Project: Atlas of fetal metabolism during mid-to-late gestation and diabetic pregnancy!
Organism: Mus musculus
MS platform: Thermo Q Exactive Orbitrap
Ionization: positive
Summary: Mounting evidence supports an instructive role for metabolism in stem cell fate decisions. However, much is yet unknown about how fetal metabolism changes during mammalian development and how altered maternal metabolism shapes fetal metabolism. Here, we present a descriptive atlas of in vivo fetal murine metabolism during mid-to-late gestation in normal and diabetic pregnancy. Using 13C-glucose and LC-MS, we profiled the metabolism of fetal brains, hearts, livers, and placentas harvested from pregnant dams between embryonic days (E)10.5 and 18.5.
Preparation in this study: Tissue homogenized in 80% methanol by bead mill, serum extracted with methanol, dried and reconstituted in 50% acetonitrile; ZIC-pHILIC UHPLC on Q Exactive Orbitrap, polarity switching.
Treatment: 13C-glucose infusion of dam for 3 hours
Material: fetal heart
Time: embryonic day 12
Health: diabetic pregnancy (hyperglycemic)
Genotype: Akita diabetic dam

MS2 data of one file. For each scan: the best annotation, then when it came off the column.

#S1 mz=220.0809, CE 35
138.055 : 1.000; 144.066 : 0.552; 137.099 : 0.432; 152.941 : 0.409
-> Composition C8H14NO6+; not identified further. It comes off at 6.5 min.
Annotated peaks: m/z 144.066 C6H10NO3+ | m/z 138.055 C7H8NO2+

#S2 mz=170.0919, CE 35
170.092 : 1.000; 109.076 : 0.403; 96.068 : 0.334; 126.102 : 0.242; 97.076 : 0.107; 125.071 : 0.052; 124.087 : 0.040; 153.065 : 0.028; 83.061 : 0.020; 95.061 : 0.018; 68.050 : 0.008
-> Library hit: 3-methylhistidine; C7H11N3O2; [M+H]+; n1(C)cncc1CC(N)C(=O)O. The isomer 1-Methyl-L-histidine (Cn1cnc(CC(N)C(=O)O)c1) fits about as well. It comes off at 5.7 min.
Annotated peaks: m/z 170.092 C7H12N3O2+ (precursor) | m/z 153.065 C7H9N2O2+ | m/z 126.102 C6H12N3+ | m/z 125.071 C6H9N2O+ | m/z 124.087 C6H10N3+ | m/z 109.076 C6H9N2+ | m/z 97.076 C5H9N2+ | m/z 95.061 C5H7N2+ | m/z 83.061 C4H7N2+ | m/z 68.050 C4H6N+

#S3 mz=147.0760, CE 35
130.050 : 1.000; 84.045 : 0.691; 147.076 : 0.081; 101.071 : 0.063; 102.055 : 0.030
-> Putatively Glutamine (C5H10N2O3, [M+H]+): N=C(O)CCC(N)C(=O)O Regioisomers cannot be ruled out by MS2. It comes off at 7.1 min.
Annotated peaks: m/z 147.076 C5H11N2O3+ (precursor) | m/z 130.050 C5H8NO3+ | m/z 102.055 C4H8NO2+ | m/z 101.071 C4H9N2O+ | m/z 84.045 C4H6NO+

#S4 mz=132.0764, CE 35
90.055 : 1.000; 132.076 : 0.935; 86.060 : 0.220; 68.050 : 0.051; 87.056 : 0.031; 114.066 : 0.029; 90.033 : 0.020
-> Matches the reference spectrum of Creatine. Formula C4H9N3O2, ion [M+H]+, structure CN(CC(=O)O)C(=N)N. It comes off at 7.1 min.
Annotated peaks: m/z 132.076 C4H10N3O2+ (precursor) | m/z 114.066 C4H8N3O+ | m/z 90.055 C3H8NO2+ | m/z 87.056 C3H7N2O+

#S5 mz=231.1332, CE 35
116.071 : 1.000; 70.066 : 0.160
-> Composition C10H19N2O4+; not identified further. It comes off at 5.8 min.
Annotated peaks: m/z 116.071 C5H10NO2+ | m/z 70.066 C4H8N+

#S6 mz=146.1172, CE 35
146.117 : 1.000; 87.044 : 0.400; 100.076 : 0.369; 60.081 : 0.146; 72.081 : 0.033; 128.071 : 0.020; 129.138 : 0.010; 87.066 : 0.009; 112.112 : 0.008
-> Composition C7H16NO2+; not identified further. It comes off at 6.2 min.
Annotated peaks: m/z 146.117 C7H16NO2+ (precursor) | m/z 100.076 C5H10NO+ | m/z 87.044 C4H7O2+ | m/z 72.081 C4H10N+ | m/z 60.081 C3H10N+

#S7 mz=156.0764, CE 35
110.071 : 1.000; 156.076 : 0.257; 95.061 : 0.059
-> [M+H]+ of C6H9N3O2: histidine, NC(Cc1c[nH]cn1)C(=O)O. Likely class: Carboxylic acids and derivatives. It comes off at 6.8 min.
Annotated peaks: m/z 156.076 C6H10N3O2+ (precursor) | m/z 110.071 C5H8N3+ histidine immonium | m/z 95.061 C5H7N2+
Candidates for C6H9N3O2 [M+H]+, with the chance of each: histidine, NC(Cc1c[nH]cn1)C(=O)O: 0.91 | none of these: 0.09

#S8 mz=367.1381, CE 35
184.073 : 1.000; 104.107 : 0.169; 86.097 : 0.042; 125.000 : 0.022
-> Composition C10H29N2O8P2+; not identified further. Another ion of the same compound would help confirm this. It comes off at 7.8 min.
Annotated peaks: m/z 184.073 C5H15NO4P+ | m/z 104.107 C5H14NO+ | m/z 86.097 C5H12N+

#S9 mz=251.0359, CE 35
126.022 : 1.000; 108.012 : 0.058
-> Composition C4H15N2O6S2+; not identified further. It comes off at 7.2 min.
Annotated peaks: m/z 126.022 C2H8NO3S+ | m/z 108.012 C2H6NO2S+

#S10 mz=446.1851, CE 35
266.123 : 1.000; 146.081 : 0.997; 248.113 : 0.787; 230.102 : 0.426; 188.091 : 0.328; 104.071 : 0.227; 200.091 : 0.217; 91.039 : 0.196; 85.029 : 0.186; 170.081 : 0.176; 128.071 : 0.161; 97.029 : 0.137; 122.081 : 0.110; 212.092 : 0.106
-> Composition C16H32NO13+; not identified further. It comes off at 7.7 min.
Annotated peaks: m/z 266.123 C10H20NO7+ | m/z 248.113 C10H18NO6+ | m/z 230.102 C10H16NO5+ | m/z 212.092 C10H14NO4+ | m/z 200.091 C9H14NO4+ | m/z 188.091 C8H14NO4+ | m/z 170.081 C8H12NO3+ | m/z 146.081 C6H12NO3+ | m/z 128.071 C6H10NO2+ | m/z 122.081 C4H12NO3+ | m/z 104.071 C4H10NO2+ | m/z 97.029 C5H5O2+ | m/z 91.039 C3H7O3+ | m/z 85.029 C4H5O2+

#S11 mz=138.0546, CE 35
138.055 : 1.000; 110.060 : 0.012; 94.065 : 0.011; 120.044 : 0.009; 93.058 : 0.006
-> Composition C7H8NO2+; not identified further. It comes off at 5.3 min.
Annotated peaks: m/z 138.055 C7H8NO2+ (precursor) | m/z 120.044 C7H6NO+ | m/z 110.060 C6H8NO+ | m/z 94.065 C6H8N+ | m/z 93.058 C6H7N+•

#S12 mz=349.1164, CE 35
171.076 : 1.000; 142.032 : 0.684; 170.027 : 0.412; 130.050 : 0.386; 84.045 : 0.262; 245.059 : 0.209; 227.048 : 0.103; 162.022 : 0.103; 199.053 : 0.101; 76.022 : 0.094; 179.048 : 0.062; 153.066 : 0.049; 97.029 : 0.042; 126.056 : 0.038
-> Ion C12H21N4O6S+, likely [M+H]+ of C12H20N4O6S; structure open. Likely class: Carboxylic acids and derivatives. It comes off at 6.8 min.
Annotated peaks: m/z 245.059 C9H13N2O4S+ | m/z 227.048 C9H11N2O3S+ | m/z 199.053 C8H11N2O2S+ | m/z 171.076 C7H11N2O3+ | m/z 170.027 C7H8NO2S+ | m/z 162.022 C5H8NO3S+ | m/z 153.066 C7H9N2O2+ | m/z 142.032 C6H8NOS+ | m/z 130.050 C5H8NO3+ | m/z 97.029 C5H5O2+ | m/z 84.045 C4H6NO+ | m/z 76.022 C2H6NS+

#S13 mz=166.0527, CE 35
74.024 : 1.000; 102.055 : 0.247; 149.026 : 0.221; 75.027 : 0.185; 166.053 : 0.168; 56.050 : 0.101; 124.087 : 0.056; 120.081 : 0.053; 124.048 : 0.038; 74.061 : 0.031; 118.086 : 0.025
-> Level 2: Methionine sulfoxide | C5H11NO3S | [M+H]+ | CS(=O)CCC(N)C(=O)O A positional isomer or stereoisomer could give the same spectrum. It comes off at 6.3 min.
Annotated peaks: m/z 166.053 C5H12NO3S+ (precursor) | m/z 149.026 C5H9O3S+ | m/z 102.055 C4H8NO2+ (*CCC(N)C(=O)O) | m/z 74.061 C3H8NO+ | m/z 74.024 C2H4NO2+ | m/z 56.050 C3H6N+

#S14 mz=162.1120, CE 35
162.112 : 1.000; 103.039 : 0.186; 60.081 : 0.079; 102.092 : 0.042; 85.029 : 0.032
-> Composition C7H16NO3+; not identified further. It comes off at 6.0 min.
Annotated peaks: m/z 162.112 C7H16NO3+ (precursor) | m/z 103.039 C4H7O3+ | m/z 102.092 C5H12NO+ | m/z 85.029 C4H5O2+ | m/z 60.081 C3H10N+

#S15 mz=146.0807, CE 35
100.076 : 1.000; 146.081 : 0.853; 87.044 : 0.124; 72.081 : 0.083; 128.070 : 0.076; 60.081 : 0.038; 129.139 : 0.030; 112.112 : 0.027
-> Ion C6H12NO3+, likely [M+H]+ of C6H11NO3; structure open. Likely class: Carboxylic acids and derivatives. It comes off at 6.0 min.
Annotated peaks: m/z 146.081 C6H12NO3+ (precursor) | m/z 128.070 C6H10NO2+ | m/z 100.076 C5H10NO+ | m/z 87.044 C4H7O2+ | m/z 72.081 C4H10N+
Candidates for C6H11NO3 [M+H]+, with the chance of each: CN1CC(O)CC1C(=O)O: 0.11 | O=C(O)C1CCC(O)CN1: 0.03 | none of these: 0.86

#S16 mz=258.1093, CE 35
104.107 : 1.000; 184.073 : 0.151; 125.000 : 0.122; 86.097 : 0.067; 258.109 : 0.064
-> [M+H]+ of Glycero-3-phosphocholine (C8H20NO6P); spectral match. C[N+](C)(C)CCOP(=O)([O-])OCC(O)CO No standard was run, so an isomer is possible. It comes off at 6.9 min.
Annotated peaks: m/z 258.109 C8H21NO6P+ (precursor) | m/z 184.073 C5H15NO4P+ | m/z 125.000 C2H6O4P+ | m/z 104.107 C5H14NO+ | m/z 86.097 C5H12N+

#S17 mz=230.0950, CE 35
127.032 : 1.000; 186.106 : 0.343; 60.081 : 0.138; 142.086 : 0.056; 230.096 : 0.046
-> C9H15N3O2S, seen as [M+H]+. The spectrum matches Ergothioneine, C[N+](C)(C)C(Cc1c[nH]c(=S)[nH]1)C(=O)[O-] (MSI level 2). No standard was run, so an isomer is possible. It comes off at 7.4 min.
Annotated peaks: m/z 230.096 C9H16N3O2S+ (precursor) | m/z 186.106 C8H16N3S+ | m/z 127.032 C5H7N2S+ | m/z 60.081 C3H10N+ protonated trimethylamine

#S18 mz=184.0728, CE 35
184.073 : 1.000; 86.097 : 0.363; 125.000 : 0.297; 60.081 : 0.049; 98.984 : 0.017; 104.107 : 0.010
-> Composition C5H15NO4P+; not identified further. It comes off at 7.6 min.
Annotated peaks: m/z 184.073 C5H15NO4P+ (precursor) | m/z 125.000 C2H6O4P+ | m/z 98.984 H4O4P+ | m/z 86.097 C5H12N+ | m/z 60.081 C3H10N+

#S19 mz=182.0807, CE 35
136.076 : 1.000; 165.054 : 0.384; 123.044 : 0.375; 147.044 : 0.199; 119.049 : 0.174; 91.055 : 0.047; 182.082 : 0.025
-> Neutral formula C9H11NO3 ([M+H]+); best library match Tyrosine, SMILES NC(Cc1ccc(O)cc1)C(=O)O. It comes off at 5.8 min.
Annotated peaks: m/z 182.082 C9H12NO3+ (precursor) | m/z 165.054 C9H9O3+ | m/z 147.044 C9H7O2+ | m/z 136.076 C8H10NO+ | m/z 123.044 C7H7O2+ | m/z 119.049 C8H7O+ | m/z 91.055 C7H7+

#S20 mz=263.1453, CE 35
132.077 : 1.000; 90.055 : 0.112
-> Composition C8H19N6O4+; not identified further. It comes off at 7.3 min.
Annotated peaks: m/z 132.077 C4H10N3O2+ | m/z 90.055 C3H8NO2+

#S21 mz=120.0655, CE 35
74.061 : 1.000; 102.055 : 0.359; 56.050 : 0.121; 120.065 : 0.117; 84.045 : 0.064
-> Ion C4H10NO3+, likely [M+H]+ of C4H9NO3; structure open. It comes off at 6.7 min.
Annotated peaks: m/z 120.065 C4H10NO3+ (precursor) | m/z 102.055 C4H8NO2+ | m/z 84.045 C4H6NO+ | m/z 74.061 C3H8NO+ | m/z 56.050 C3H6N+
Candidates for C4H9NO3 [M+H]+, with the chance of each: threonine, CC(O)C(N)C(=O)O: 0.16 | none of these: 0.84

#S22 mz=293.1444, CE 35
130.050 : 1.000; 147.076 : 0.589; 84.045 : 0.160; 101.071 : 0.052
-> Composition C10H21N4O6+; not identified further. Likely class: Carboxylic acids and derivatives. It comes off at 7.4 min.
Annotated peaks: m/z 147.076 C5H11N2O3+ | m/z 130.050 C5H8NO3+ | m/z 101.071 C4H9N2O+ | m/z 84.045 C4H6NO+

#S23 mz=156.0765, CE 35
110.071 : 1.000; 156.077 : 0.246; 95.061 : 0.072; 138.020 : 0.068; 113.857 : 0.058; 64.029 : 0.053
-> Composition C6H10N3O2+; not identified further. May be an in-source fragment. It comes off at 5.1 min.
Annotated peaks: m/z 156.077 C6H10N3O2+ (precursor) | m/z 110.071 C5H8N3+ | m/z 95.061 C5H7N2+

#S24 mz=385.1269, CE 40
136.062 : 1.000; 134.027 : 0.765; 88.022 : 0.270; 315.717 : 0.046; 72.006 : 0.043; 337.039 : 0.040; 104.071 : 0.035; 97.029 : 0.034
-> [M+H]+ of C14H20N6O5S: S-adenosylhomocysteine, Nc1ncnc2c1ncn2C1OC(CSCCC(N)C(=O)O)C(O)C1O. Likely class: 5'-deoxyribonucleosides. It comes off at 6.4 min.
Annotated peaks: m/z 134.027 C4H8NO2S+ (*SCCC(N)C(=O)O) | m/z 88.022 C3H6NS+
Candidates for C14H20N6O5S [M+H]+, with the chance of each: S-adenosylhomocysteine, Nc1ncnc2c1ncn2C1OC(CSCCC(N)C(=O)O)C(O)C1O: 0.91 | none of these: 0.09

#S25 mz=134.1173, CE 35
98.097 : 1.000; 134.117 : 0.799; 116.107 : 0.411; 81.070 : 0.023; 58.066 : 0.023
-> [M+H]+, C6H15NO2, CC(O)CNCC(C)O, Diisopropanolamine [level 2]. It comes off at 5.3 min.
Annotated peaks: m/z 134.117 C6H16NO2+ (precursor) | m/z 116.107 C6H14NO+ | m/z 98.097 C6H12N+ | m/z 81.070 C6H9+ | m/z 58.066 C3H8N+
